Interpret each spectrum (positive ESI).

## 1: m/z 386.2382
m/z 103.039|1000(C4H7O3+) 133.086|621(C6H13O3+) 89.059|615(C4H9O2+) 87.044|531(C4H7O2+) 306.169|450 131.070|202(C6H11O3+) 103.075|110(C5H11O2+) 283.175|106(C12H27O7+ (loss of C4H9NO2)) 94.984|79 177.111|74(C8H17O4+) 108.849|73 175.096|72(C8H15O4+) 98.961|68 61.068|55
Interpretation: C16H36NO9+; most likely C16H32O9 as [M+NH4]+. No structure assigned. Class: Carboxylic acids and derivatives. (p = 0.95). Elutes at 4.7 min.
Chance of each structure for C16H32O9 [M+NH4]+: CCOC(=O)COCCOCCOCCOCCOCCOCCO, p=0.47; COC(=O)CCOCCOCCOCCOCCOCCOCCO, p=0.04; OCCOCCOCCOC=COCCOCCOCCOCCO (in silico), p=0.03; not listed, p=0.46

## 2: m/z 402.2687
m/z 89.059|1000(C4H9O2+) 133.086|813(C6H13O3+) 177.112|131(C8H17O4+) 107.070|79(C4H11O3+) 87.044|63(C4H7O2+) 327.201|23 91.074|23 79.069|22 103.038|21
Interpretation: C17H40NO9+; most likely C17H36O9 as [M+NH4]+. No structure assigned. Class: Organooxygen compounds. (p = 0.99). Elutes at 4.9 min.
Chance of each structure for C17H36O9 [M+NH4]+: COCCOCCOCCOCCOCCOCCOCCOCCO, p=0.23; OCCOCCOCCOCCCOCCOCCOCCOCCO (in silico), p=0.06; OCCOCCOCCCOCCOCCOCCOCCOCCO (in silico), p=0.03; not listed, p=0.68

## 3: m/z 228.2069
m/z 228.207|1000(C12H26N3O+ precursor) 74.071|681 81.070|412(C6H9+ (loss of C6H17N3O)) 137.132|163(C10H17+ (loss of C2H9N3O)) 95.085|108(C7H11+ (loss of C5H15N3O)) 210.197|41(C12H24N3+ (loss of H2O)) 57.044|29(C2H5N2+ (loss of C10H21NO)) 114.090|14 79.054|14
Interpretation: C12H26N3O+; most likely C12H25N3O as [M+H]+. No structure assigned. (p = 0.89). Elutes at 5.2 min.

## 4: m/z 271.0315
m/z 156.011|1000(C6H6NO2S+ (*S(=O)(=O)c1ccc(N)cc1)) 108.044|308(C6H6NO+ (loss of C3H5N3OS2)) 116.027|36(C3H6N3S+ (loss of C6H5NO2S)) 68.049|26 110.060|23(C6H8NO+ (loss of C3H3N3OS2)) 271.032|22(C9H11N4O2S2+ precursor)
Interpretation: sulfamethizole, C9H10N4O2S2, [M+H]+, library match (level 2). SMILES Cc1nnc(NS(=O)(=O)c2ccc(N)cc2)s1. Elutes at 5.3 min.

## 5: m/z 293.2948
m/z 72.080|1000(C4H10N+) 222.221|993(C15H28N+ (loss of C4H9N)) 154.159|807(C10H20N+ (loss of C9H17N)) 138.127|596(C9H16N+ (loss of C10H21N)) 155.154|513(C9H19N2+ (loss of C10H18)) 225.232|472(C14H29N2+ (loss of C5H8)) 223.216|458(C14H27N2+ (loss of C5H10)) 293.295|382(C19H37N2+ precursor) 69.070|381(C5H9+) 140.143|380(C9H18N+ (loss of C10H19N)) 152.143|315(C10H18N+ (loss of C9H19N)) 84.080|311(C5H10N+) 208.206|118(C14H26N+ (loss of C5H11N)) 70.065|116(C4H8N+) 86.096|115(C5H12N+) 157.170|86(C9H21N2+ (loss of C10H16)) 169.169|50(C10H21N2+ (loss of C9H16)) 98.096|45(C6H12N+ (loss of C13H25N)) 227.105|34 275.065|33 135.081|31 206.191|30 124.076|24 185.015|22 58.930|21 213.976|21 138.871|21 219.115|20 77.013|20
Interpretation: Ion formula C19H37N2+; adduct and structure open. (p = 0.99). Elutes at 5.4 min.

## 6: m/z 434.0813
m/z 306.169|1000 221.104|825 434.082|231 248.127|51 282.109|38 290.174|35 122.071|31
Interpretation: Unassigned. Elutes at 5.4 min.

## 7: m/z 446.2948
m/z 89.059|1000(C4H9O2+) 133.086|750(C6H13O3+) 177.112|102(C8H17O4+) 107.070|74(C4H11O3+) 87.044|57(C4H7O2+)
Interpretation: C19H44NO10+; most likely C19H40O10 as [M+NH4]+. No structure assigned. (p = 0.98). Elutes at 5.5 min.
Chance of each structure for C19H40O10 [M+NH4]+: nonaethylene glycol monomethyl ether, COCCOCCOCCOCCOCCOCCOCCOCCOCCO, p=0.30; OCCOCCOCCCOCCOCCOCCOCCOCCOCCO (in silico), p=0.03; not listed, p=0.67

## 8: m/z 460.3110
m/z 89.059|1000(C4H9O2+) 133.086|802(C6H13O3+) 177.112|102(C8H17O4+) 107.070|72(C4H11O3+) 87.044|50(C4H7O2+) 103.039|47(C4H7O3+) 131.070|38
Interpretation: C20H46NO10+; most likely C20H42O10 as [M+NH4]+. No structure assigned. (p = 0.98). Elutes at 5.7 min.
Chance of each structure for C20H42O10 [M+NH4]+: OCCOCCOCCOCCOCCCCOCCOCCOCCOCCO, p=0.48; PEG-10EO, CCOCCOCCOCCOCCOCCOCCOCCOCCOCCO, p=0.08; not listed, p=0.44

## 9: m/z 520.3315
m/z 89.059|1000(C4H9O2+ (*CCOCCO)) 133.086|613(C6H13O3+ (*CCOCCOCCO)) 87.044|104(C4H7O2+) 107.070|72 177.112|61(C8H17O4+ (*CCOCCOCCOCCO)) 131.070|34(C6H11O3+) 90.062|24 126.127|20
Interpretation: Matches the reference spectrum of undecaethylene glycol. Formula C22H46O12, ion [M+NH4]+, structure O(CCOCCOCCOCCOCCO)CCOCCOCCOCCOCCOCCO. Elutes at 6.3 min.

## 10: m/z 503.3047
m/z 89.059|1000(C4H9O2+ (*CCOCCO)) 133.086|451(C6H13O3+ (*CCOCCOCCO)) 87.044|103(C4H7O2+) 107.070|67(C4H11O3+ (*OCCOCCO)) 177.111|38(C8H17O4+ (*CCOCCOCCOCCO)) 90.062|33 134.089|20
Interpretation: undecaethylene glycol, C22H46O12, [M+H]+, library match (level 2). SMILES OCCOCCOCCOCCOCCOCCOCCOCCOCCOCCOCCO. Elutes at 6.5 min.

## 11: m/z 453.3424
m/z 322.248|1000(C18H32N3O2+ (loss of C6H13NO2)) 435.332|904(C24H43N4O3+ (loss of H2O)) 453.342|837(C24H45N4O4+ precursor) 209.164|516(C12H21N2O+) 114.091|273(C6H12NO+) 228.159|247(C12H22NO3+) 226.191|223(C12H24N3O+) 340.259|169(C18H34N3O3+ (loss of C6H11NO)) 339.274|134(C18H35N4O2+ (loss of C6H10O2)) 227.175|93(C12H23N2O2+) 321.264|71(C18H33N4O+ (loss of C6H12O3)) 96.080|66(C6H10N+) 208.181|41(C12H22N3+) 113.107|34 210.147|25
Interpretation: Ion formula C24H45N4O4+; adduct and structure open. (p = 0.98). Elutes at 6.7 min.

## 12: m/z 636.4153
m/z 89.059|1000(C4H9O2+) 133.086|630(C6H13O3+) 87.044|135(C4H7O2+) 177.112|78(C8H17O4+) 107.070|71(C4H11O3+) 542.324|35 89.878|34 159.839|33 256.820|32 273.007|32 64.899|30 377.134|30 540.124|30 66.987|29 423.379|29 101.105|29 142.911|28
Interpretation: C28H62NO14+; most likely C28H58O14 as [M+NH4]+. No structure assigned. (p = 0.91). Elutes at 7.3 min.
Chance of each structure for C28H58O14 [M+NH4]+: CCOCCOCCOCCOCCOCCOCCOCCOCCOCCOCCOCCOCCOCCO, p=0.19; OCCOCCOCCOCCOCCOCCOCCCCOCCOCCOCCOCCOCCOCCO (in silico), p=0.13; not listed, p=0.68

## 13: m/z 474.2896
m/z 87.044|1000(C4H7O2+) 89.059|218(C4H9O2+) 133.086|143(C6H13O3+) 131.070|33
Interpretation: C20H44NO11+; most likely C20H40O11 as [M+NH4]+. No structure assigned. (p = 1.00). Elutes at 7.3 min.
Chance of each structure for C20H40O11 [M+NH4]+: CC(=O)OCCOCCOCCOCCOCCOCCOCCOCCOCCO (in silico), p=0.23; not listed, p=0.77

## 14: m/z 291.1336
m/z 291.135|1000(C15H19N2O4+ precursor) 228.102|611(C14H14NO2+ (loss of CH5NO2)) 246.112|446(C14H16NO3+ (loss of CH3NO)) 273.124|431(C15H17N2O3+ (loss of H2O)) 245.129|388(C14H17N2O2+ (loss of CH2O2)) 274.107|318(C15H16NO4+ (loss of NH3)) 154.050|308(C7H8NO3+ (loss of C8H11NO)) 243.113|241(C14H15N2O2+ (loss of CH4O2)) 138.091|182(C8H12NO+ (loss of C7H7NO3)) 140.071|175(C7H10NO2+ (loss of C8H9NO2)) 255.113|175(C15H15N2O2+ (loss of 2 H2O)) 242.105|169(C14H14N2O2+•) 244.121|113(C14H16N2O2+•) 261.124|97(C14H17N2O3+ (loss of CH2O)) 216.102|91(C13H14NO2+ (loss of C2H5NO2)) 200.107|91(C13H14NO+ (loss of C2H5NO3)) 124.076|89(C7H10NO+ (loss of C8H9NO3)) 227.118|82(C14H15N2O+ (loss of CH2O2 + H2O)) 256.096|79(C15H14NO3+ (loss of H2O + NH3)) 218.118|76(C13H16NO2+ (loss of C2H3NO2)) 231.115|67 260.115|66(C14H16N2O3+•) 263.140|65 196.061|61(C9H10NO4+ (loss of C6H9N)) 229.110|60 136.039|56(C7H6NO2+ (loss of C8H13NO2)) 152.071|50(C8H10NO2+ (loss of C7H9NO2)) 215.118|45(C13H15N2O+ (loss of C2H4O3)) 217.135|44 137.023|41(C7H5O3+ (loss of C8H14N2O)) 178.050|37(C9H8NO3+ (loss of C6H11NO)) 229.086|35 122.060|35(C7H8NO+ (loss of C8H11NO3)) 232.121|34 233.128|32(C13H17N2O2+ (loss of C2H2O2)) 244.098|29
Interpretation: C15H19N2O4+; most likely C15H18N2O4 as [M+H]+. No structure assigned. (p = 0.81). Elutes at 7.6 min.

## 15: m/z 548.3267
m/z 117.054|1000(C5H9O3+) 89.059|620(C4H9O2+) 322.248|358 209.164|306 114.091|291 133.085|289(C6H13O3+) 73.028|195(C3H5O2+) 226.191|194 435.330|184 339.275|148 59.049|103(C3H7O+) 87.044|95(C4H7O2+) 452.360|80 161.080|70(C7H13O4+) 210.148|55(C12H20NO2+) 208.179|49 177.111|36 374.113|35 434.347|35 481.495|31 445.123|30 403.265|29 283.688|29 312.078|29 199.047|28 158.915|28
Interpretation: Ion formula C23H50NO13+; adduct and structure open. (p = 0.93). Elutes at 7.7 min.

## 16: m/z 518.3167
m/z 87.044|1000(C4H7O2+) 89.059|262(C4H9O2+) 131.034|171(C5H7O4+) 133.086|162(C6H13O3+) 131.070|33 107.070|24
Interpretation: C22H48NO12+; most likely C22H44O12 as [M+NH4]+. No structure assigned. (p = 0.99). Elutes at 7.7 min.
Chance of each structure for C22H44O12 [M+NH4]+: CC(=O)OCCOCCOCCOCCOCCOCCOCCOCCOCCOCCO (in silico), p=0.21; COC(=O)CCOCCOCCOCCOCCOCCOCCOCCOCCOCCO, p=0.03; not listed, p=0.76

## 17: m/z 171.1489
m/z 171.149|1000(C9H19N2O+ precursor) 89.071|411(C3H9N2O+ (loss of C6H10)) 72.044|186(C3H6NO+ (loss of C6H13N)) 83.085|57(C6H11+ (loss of C3H8N2O)) 127.039|10
Interpretation: C9H19N2O+; most likely C9H18N2O as [M+H]+. No structure assigned. (p = 0.90). Elutes at 7.9 min.
Chance of each structure for C9H18N2O [M+H]+: 3-Cyclohexyl-1,1-dimethylurea, CN(C)C(=O)NC1CCCCC1, p=0.28; not listed, p=0.72

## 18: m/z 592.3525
m/z 73.028|1000(C3H5O2+) 89.059|712(C4H9O2+) 133.086|360(C6H13O3+) 87.044|87(C4H7O2+) 166.121|75(C10H16NO+) 117.054|42(C5H9O3+) 107.070|27 234.845|25 320.679|24 100.974|24 335.809|22 446.653|22 63.952|22 486.708|22 433.829|22 378.088|21 228.934|21 78.053|21 55.063|20
Interpretation: C25H54NO14+; most likely C25H50O14 as [M+NH4]+. No structure assigned. (p = 0.96). Elutes at 7.9 min.
Chance of each structure for C25H50O14 [M+NH4]+: O=COCCOCCOCCOCCOCCOCCOCCOCCOCCOCCOCCOCCO (in silico), p=0.19; COC(=O)COCCOCCOCCOCCOCCOCCOCCOCCOCCOCCOCCO, p=0.05; O=C(O)CCOCCOCCOCCOCCOCCOCCOCCOCCOCCOCCOCCO, p=0.04; not listed, p=0.72

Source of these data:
Source given for the study: environmental samples
Instrument: Q Exactive
Preparation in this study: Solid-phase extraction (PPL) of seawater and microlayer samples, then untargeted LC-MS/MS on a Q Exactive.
This injection: extract: solid-phase extraction (PPL); material: sea surface microlayer; setting: seaspray mesocosm
Title: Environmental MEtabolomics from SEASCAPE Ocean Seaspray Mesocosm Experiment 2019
